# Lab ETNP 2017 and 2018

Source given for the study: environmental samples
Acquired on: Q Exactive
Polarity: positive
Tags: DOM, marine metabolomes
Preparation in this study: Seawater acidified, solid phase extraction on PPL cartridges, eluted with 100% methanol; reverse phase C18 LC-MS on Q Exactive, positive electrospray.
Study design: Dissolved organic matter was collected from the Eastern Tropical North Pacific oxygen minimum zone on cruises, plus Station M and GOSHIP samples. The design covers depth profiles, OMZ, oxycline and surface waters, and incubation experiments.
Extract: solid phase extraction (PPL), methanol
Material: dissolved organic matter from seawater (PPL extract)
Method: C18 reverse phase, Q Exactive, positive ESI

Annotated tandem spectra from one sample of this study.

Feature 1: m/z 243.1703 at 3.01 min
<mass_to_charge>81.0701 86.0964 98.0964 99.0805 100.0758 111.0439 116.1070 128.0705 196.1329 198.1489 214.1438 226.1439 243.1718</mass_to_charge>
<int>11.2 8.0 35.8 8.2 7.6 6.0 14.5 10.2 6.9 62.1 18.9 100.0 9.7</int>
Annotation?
Ion formula C12H23N2O3+; adduct and structure open. (p = 1.00).
Structure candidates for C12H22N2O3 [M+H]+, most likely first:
  NC(=O)CCCCC(=O)NCCCCCC=O (in silico): 11%
  none of these: 89%
Peaks:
  243.1718 precursor
  226.1439 C12H20NO3+ loss of NH3
  214.1438 C11H20NO3+ loss of CH3N
  198.1489 C11H20NO2+ loss of CH3NO
  196.1329 C11H18NO2+ loss of CH5NO
  128.0705 C6H10NO2+ loss of C6H13NO
  116.1070 C6H14NO+ loss of C6H9NO2
  111.0439 C6H7O2+ loss of C6H16N2O
  100.0758 C5H10NO+ loss of C7H13NO2
  99.0805 C6H11O+ loss of C6H12N2O2
  98.0964 C6H12N+ loss of C6H11NO3
  86.0964 C5H12N+ loss of C7H11NO3
  81.0701 C6H9+ loss of C6H14N2O3

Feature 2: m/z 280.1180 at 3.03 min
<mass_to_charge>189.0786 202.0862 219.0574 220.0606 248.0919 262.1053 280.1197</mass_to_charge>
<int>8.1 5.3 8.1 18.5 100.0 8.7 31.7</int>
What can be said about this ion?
Ion formula C14H18NO5+; adduct and structure open. (p = 1.00).
Peaks:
  280.1197 precursor
  248.0919 C13H14NO4+ loss of CH4O
  220.0606 C11H10NO4+ loss of C3H8O
  202.0862 C12H12NO2+ loss of C2H6O3

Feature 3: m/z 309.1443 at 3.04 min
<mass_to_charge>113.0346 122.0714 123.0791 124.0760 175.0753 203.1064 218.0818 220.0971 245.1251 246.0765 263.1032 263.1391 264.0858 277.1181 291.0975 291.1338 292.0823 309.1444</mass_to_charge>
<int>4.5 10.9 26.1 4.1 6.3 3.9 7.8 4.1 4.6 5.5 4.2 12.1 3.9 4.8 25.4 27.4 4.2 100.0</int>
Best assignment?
Ion formula C15H21N2O5+; adduct and structure open. (p = 0.99).
Peaks:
  309.1444 precursor
  291.1338 C15H19N2O4+ loss of H2O
  277.1181 C14H17N2O4+ loss of CH4O
  264.0858 C13H14NO5+ loss of C2H7N
  263.1391 C14H19N2O3+ loss of CH2O2
  263.1032 C13H15N2O4+ loss of C2H6O
  246.0765 C13H12NO4+ loss of C2H9NO
  220.0971 C12H14NO3+ loss of C3H7NO2
  218.0818 C12H12NO3+ loss of C3H9NO2
  203.1064 C13H15O2+ loss of C2H6N2O3
  175.0753 C11H11O2+ loss of C4H10N2O3
  124.0760 C7H10NO+ loss of C8H11NO4
  113.0346 C4H5N2O2+ loss of C11H16O3

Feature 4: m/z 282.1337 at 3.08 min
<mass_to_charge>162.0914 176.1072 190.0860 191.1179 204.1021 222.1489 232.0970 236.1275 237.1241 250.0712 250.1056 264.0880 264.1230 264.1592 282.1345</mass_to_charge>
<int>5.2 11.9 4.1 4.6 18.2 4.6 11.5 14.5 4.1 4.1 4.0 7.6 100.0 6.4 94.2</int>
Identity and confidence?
Ion C14H20NO5+, likely [M+H]+ of C14H19NO5; structure open. (p = 0.94).
Peaks:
  282.1345 precursor
  264.1230 C14H18NO4+ loss of H2O
  236.1275 C13H18NO3+ loss of CH2O2
  232.0970 C13H14NO3+ loss of CH6O2
  204.1021 C12H14NO2+ loss of C2H6O3
  190.0860 C11H12NO2+ loss of C3H8O3
  176.1072 C11H14NO+ loss of C3H6O4
  162.0914 C10H12NO+ loss of C4H8O4

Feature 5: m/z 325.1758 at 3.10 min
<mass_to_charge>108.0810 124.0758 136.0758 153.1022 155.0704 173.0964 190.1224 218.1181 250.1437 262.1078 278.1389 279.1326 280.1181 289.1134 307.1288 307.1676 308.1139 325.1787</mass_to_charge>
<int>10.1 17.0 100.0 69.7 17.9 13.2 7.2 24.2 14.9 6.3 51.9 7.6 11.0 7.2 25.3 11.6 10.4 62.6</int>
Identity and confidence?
No confident match or formula.

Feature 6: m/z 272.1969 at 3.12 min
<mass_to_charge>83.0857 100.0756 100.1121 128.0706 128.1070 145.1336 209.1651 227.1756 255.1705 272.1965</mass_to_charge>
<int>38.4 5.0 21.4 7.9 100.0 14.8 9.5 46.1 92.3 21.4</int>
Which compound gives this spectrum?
Ion formula C13H26N3O3+; adduct and structure open. Likely class: Carboxylic acids and derivatives. (p = 0.96).
Peaks:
  272.1965 precursor
  255.1705 C13H23N2O3+ loss of NH3
  227.1756 C12H23N2O2+ loss of CH3NO
  209.1651 C12H21N2O+ loss of CH5NO2
  145.1336 C7H17N2O+ loss of C6H9NO2
  128.1070 C7H14NO+ loss of C6H12N2O2
  128.0706 C6H10NO2+ loss of C7H16N2O
  100.1121 C6H14N+ loss of C7H12N2O3
  100.0756 C5H10NO+ loss of C8H16N2O2
  83.0857 C6H11+ loss of C7H15N3O3

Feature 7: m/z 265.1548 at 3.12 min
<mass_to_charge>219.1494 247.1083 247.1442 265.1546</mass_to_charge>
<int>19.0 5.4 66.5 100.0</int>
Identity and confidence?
Ion C14H21N2O3+, likely [M+H]+ of C14H20N2O3; structure open. (p = 0.94).
Peaks:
  265.1546 precursor
  247.1442 C14H19N2O2+ loss of H2O
  219.1494 C13H19N2O+ loss of CH2O2

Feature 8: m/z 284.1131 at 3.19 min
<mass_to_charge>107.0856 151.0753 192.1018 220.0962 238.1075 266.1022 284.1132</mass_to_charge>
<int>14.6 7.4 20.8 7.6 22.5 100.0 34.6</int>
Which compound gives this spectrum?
Ion formula C13H18NO6+; adduct and structure open. (p = 1.00).
Peaks:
  284.1132 precursor
  266.1022 C13H16NO5+ loss of H2O
  238.1075 C12H16NO4+ loss of CH2O2
  220.0962 C12H14NO3+ loss of CH2O2 + H2O
  192.1018 C11H14NO2+ loss of C2H4O4
  151.0753 C9H11O2+ loss of C4H7NO4
  107.0856 C8H11+ loss of C5H7NO6

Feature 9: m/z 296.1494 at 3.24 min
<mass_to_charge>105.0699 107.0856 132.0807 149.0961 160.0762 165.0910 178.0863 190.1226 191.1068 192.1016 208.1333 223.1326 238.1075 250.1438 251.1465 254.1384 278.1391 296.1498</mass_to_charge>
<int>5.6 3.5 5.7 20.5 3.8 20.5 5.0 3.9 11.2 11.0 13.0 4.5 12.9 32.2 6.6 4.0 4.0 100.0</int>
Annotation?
Ion C15H22NO5+, likely [M+H]+ of C15H21NO5; structure open. (p = 0.89).
Peaks:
  296.1498 precursor
  278.1391 C15H20NO4+ loss of H2O
  254.1384 C13H20NO4+ loss of C2H2O
  250.1438 C14H20NO3+ loss of CH2O2
  238.1075 C12H16NO4+ loss of C3H6O
  223.1326 C13H19O3+ loss of C2H3NO2
  208.1333 C12H18NO2+ loss of C3H4O3
  192.1016 C11H14NO2+ loss of C4H8O3
  191.1068 C12H15O2+ loss of C3H7NO3
  190.1226 C12H16NO+ loss of C3H6O4
  178.0863 C10H12NO2+ loss of C5H10O3
  165.0910 C10H13O2+ loss of C5H9NO3
  160.0762 C10H10NO+ loss of C5H12O4
  149.0961 C10H13O+ loss of C5H9NO4
  132.0807 C9H10N+ loss of C6H12O5
  107.0856 C8H11+ loss of C7H11NO5
  105.0699 C8H9+ loss of C7H13NO5

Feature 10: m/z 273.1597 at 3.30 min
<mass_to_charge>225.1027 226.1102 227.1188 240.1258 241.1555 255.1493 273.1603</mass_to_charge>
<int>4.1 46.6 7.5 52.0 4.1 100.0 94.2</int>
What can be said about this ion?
Ion C16H21N2O2+, likely [M+H]+ of C16H20N2O2; structure open. (p = 0.96).
Peaks:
  273.1603 precursor
  255.1493 C16H19N2O+ loss of H2O
  240.1258 C15H16N2O+•
  227.1188 C14H15N2O+ loss of C2H6O
  226.1102 C14H14N2O+•
  225.1027 C14H13N2O+ loss of C2H8O

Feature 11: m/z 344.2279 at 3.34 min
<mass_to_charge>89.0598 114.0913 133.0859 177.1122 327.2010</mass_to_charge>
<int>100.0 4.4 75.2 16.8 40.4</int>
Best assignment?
[M+NH4]+ of C14H30O8: heptaethylene glycol, OCCOCCOCCOCCOCCOCCOCCO. Likely class: Organooxygen compounds. (p = 0.95).
Structure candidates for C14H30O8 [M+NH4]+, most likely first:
  heptaethylene glycol, OCCOCCOCCOCCOCCOCCOCCO: 95%
  none of these: 5%
Peaks:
  327.2010 C14H31O8+ loss of NH3
  177.1122 C8H17O4+ loss of C6H17NO4
  133.0859 C6H13O3+
  89.0598 C4H9O2+

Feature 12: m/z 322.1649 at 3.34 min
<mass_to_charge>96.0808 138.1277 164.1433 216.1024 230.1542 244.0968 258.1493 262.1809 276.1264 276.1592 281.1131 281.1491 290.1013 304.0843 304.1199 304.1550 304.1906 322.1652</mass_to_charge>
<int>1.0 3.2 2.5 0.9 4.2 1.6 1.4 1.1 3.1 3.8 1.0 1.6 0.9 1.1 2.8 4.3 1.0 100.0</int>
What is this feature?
Ion C17H24NO5+, likely [M+H]+ of C17H23NO5; structure open. (p = 0.71).
Peaks:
  322.1652 precursor
  304.1550 C17H22NO4+ loss of H2O
  276.1592 C16H22NO3+ loss of CH2O2
  258.1493 C16H20NO2+ loss of CH2O2 + H2O
  244.0968 C14H14NO3+ loss of C3H10O2
  230.1542 C15H20NO+ loss of C2H4O4
  216.1024 C13H14NO2+ loss of C4H10O3
  164.1433 C11H18N+ loss of C6H6O5
  138.1277 C9H16N+ loss of C8H8O5
  96.0808 C6H10N+

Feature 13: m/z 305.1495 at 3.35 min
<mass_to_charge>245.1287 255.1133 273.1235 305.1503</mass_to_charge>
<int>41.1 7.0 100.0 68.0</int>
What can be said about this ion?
Ion formula C16H21N2O4+; adduct and structure open. (p = 1.00).
Peaks:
  305.1503 precursor
  273.1235 C15H17N2O3+ loss of CH4O
  255.1133 C15H15N2O2+ loss of CH6O2
  245.1287 C14H17N2O2+ loss of C2H4O2

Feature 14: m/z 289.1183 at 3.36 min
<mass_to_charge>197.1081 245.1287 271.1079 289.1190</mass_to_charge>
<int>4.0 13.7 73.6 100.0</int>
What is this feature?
Ion C15H17N2O4+, likely [M+H]+ of C15H16N2O4; structure open. (p = 0.97).
Peaks:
  289.1190 precursor
  271.1079 C15H15N2O3+ loss of H2O
  245.1287 C14H17N2O2+ loss of CO2
  197.1081 C13H13N2+ loss of C2H4O4

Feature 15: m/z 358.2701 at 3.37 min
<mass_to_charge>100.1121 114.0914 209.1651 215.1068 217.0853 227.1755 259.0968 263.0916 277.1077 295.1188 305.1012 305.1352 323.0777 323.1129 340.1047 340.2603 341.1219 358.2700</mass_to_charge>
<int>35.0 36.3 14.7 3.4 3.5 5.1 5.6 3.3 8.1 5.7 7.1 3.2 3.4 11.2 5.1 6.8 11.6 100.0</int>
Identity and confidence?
Ion C18H36N3O4+, likely [M+H]+ of C18H35N3O4; structure open. Likely class: Fatty Acyls. (p = 0.94).
Structure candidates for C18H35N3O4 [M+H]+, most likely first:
  6-[6-(6-aminohexanoylamino)hexanoylamino]hexanoic acid, NCCCCCC(=O)NCCCCCC(=O)NCCCCCC(=O)O: 10%
  none of these: 90%
Peaks:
  358.2700 precursor
  340.2603 C18H34N3O3+ loss of H2O
  227.1755 C12H23N2O2+ loss of C6H13NO2
  209.1651 C12H21N2O+ loss of C6H15NO3
  114.0914 C6H12NO+
  100.1121 C6H14N+

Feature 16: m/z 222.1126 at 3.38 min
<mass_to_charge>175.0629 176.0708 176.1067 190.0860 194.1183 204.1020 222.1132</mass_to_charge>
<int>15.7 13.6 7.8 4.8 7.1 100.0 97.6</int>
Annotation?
Ion C12H16NO3+, likely [M+H]+ of C12H15NO3; structure open. (p = 0.88).
Peaks:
  222.1132 precursor
  204.1020 C12H14NO2+ loss of H2O
  194.1183 C11H16NO2+ loss of CO
  190.0860 C11H12NO2+ loss of CH4O
  176.1067 C11H14NO+ loss of CH2O2
  176.0708 C10H10NO2+ loss of C2H6O
  175.0629 C10H9NO2+•

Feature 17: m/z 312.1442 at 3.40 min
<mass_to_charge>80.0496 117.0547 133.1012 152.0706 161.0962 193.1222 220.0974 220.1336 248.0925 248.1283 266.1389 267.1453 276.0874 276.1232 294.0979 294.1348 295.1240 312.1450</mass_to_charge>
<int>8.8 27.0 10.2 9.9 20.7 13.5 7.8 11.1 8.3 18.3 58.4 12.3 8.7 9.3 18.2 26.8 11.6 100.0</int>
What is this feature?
Ion C15H22NO6+, likely [M+H]+ of C15H21NO6; structure open. (p = 0.97).
Structure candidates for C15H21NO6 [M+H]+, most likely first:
  Domoic acid, CC(=CC=CC(C)C(=O)O)C1CNC(C(=O)O)C1CC(=O)O: 11%
  none of these: 89%
Peaks:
  312.1450 precursor
  276.1232 C15H18NO4+ loss of 2 H2O
  266.1389 C14H20NO4+ loss of CH2O2
  248.1283 C14H18NO3+ loss of CH2O2 + H2O
  248.0925 C13H14NO4+ loss of C2H8O2
  220.1336 C13H18NO2+ loss of C2H4O4
  220.0974 C12H14NO3+ loss of C3H8O3
  193.1222 C12H17O2+ loss of C3H5NO4
  161.0962 C11H13O+ loss of C4H9NO5
  152.0706 C8H10NO2+ loss of C7H12O4
  133.1012 C10H13+ loss of C5H9NO6
  117.0547 C5H9O3+ loss of C10H13NO3
  80.0496 C5H6N+

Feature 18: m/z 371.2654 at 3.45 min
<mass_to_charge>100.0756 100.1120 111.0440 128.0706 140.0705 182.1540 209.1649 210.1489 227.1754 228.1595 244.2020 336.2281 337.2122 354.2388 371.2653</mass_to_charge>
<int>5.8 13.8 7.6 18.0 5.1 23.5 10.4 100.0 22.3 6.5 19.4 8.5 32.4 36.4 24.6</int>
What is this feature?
Ion formula C18H35N4O4+; adduct and structure open. (p = 1.00).
Peaks:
  371.2653 precursor
  354.2388 C18H32N3O4+ loss of NH3
  336.2281 C18H30N3O3+ loss of H2O + NH3
  244.2020 C12H26N3O2+ loss of C6H9NO2
  228.1595 C12H22NO3+ loss of C6H13N3O
  227.1754 C12H23N2O2+ loss of C6H12N2O2
  210.1489 C12H20NO2+ loss of C6H15N3O2
  209.1649 C12H21N2O+ loss of C6H14N2O3
  182.1540 C11H20NO+ loss of C7H15N3O3
  140.0705 C7H10NO2+
  128.0706 C6H10NO2+
  111.0440 C6H7O2+
  100.1120 C6H14N+
  100.0756 C5H10NO+

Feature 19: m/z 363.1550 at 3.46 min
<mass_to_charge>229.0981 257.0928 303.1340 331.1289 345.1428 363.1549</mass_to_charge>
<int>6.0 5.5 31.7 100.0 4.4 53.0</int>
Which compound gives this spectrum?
Ion C18H23N2O6+, likely [M+H]+ of C18H22N2O6; structure open. (p = 0.98).
Peaks:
  363.1549 precursor
  331.1289 C17H19N2O5+ loss of CH4O
  303.1340 C16H19N2O4+ loss of C2H4O2
  257.0928 C14H13N2O3+ loss of C4H10O3
  229.0981 C13H13N2O2+ loss of C5H10O4

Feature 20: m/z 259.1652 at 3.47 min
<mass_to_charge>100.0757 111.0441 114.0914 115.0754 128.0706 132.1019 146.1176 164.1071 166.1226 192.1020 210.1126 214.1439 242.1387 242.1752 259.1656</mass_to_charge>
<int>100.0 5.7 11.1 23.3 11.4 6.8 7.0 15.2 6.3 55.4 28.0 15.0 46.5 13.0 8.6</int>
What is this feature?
Ion C12H23N2O4+, likely [M+H]+ of C12H22N2O4; structure open. (p = 0.81).
Peaks:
  259.1656 precursor
  242.1387 C12H20NO4+ loss of NH3
  214.1439 C11H20NO3+ loss of CH3NO
  210.1126 C11H16NO3+ loss of CH7NO
  192.1020 C11H14NO2+ loss of CH9NO2
  166.1226 C10H16NO+ loss of C2H7NO3
  164.1071 C10H14NO+ loss of C2H9NO3
  146.1176 C7H16NO2+ loss of C5H7NO2
  132.1019 C6H14NO2+ loss of C6H9NO2
  128.0706 C6H10NO2+ loss of C6H13NO2
  115.0754 C6H11O2+ loss of C6H12N2O2
  114.0914 C6H12NO+ loss of C6H11NO3
  111.0441 C6H7O2+ loss of C6H16N2O2
  100.0757 C5H10NO+ loss of C7H13NO3
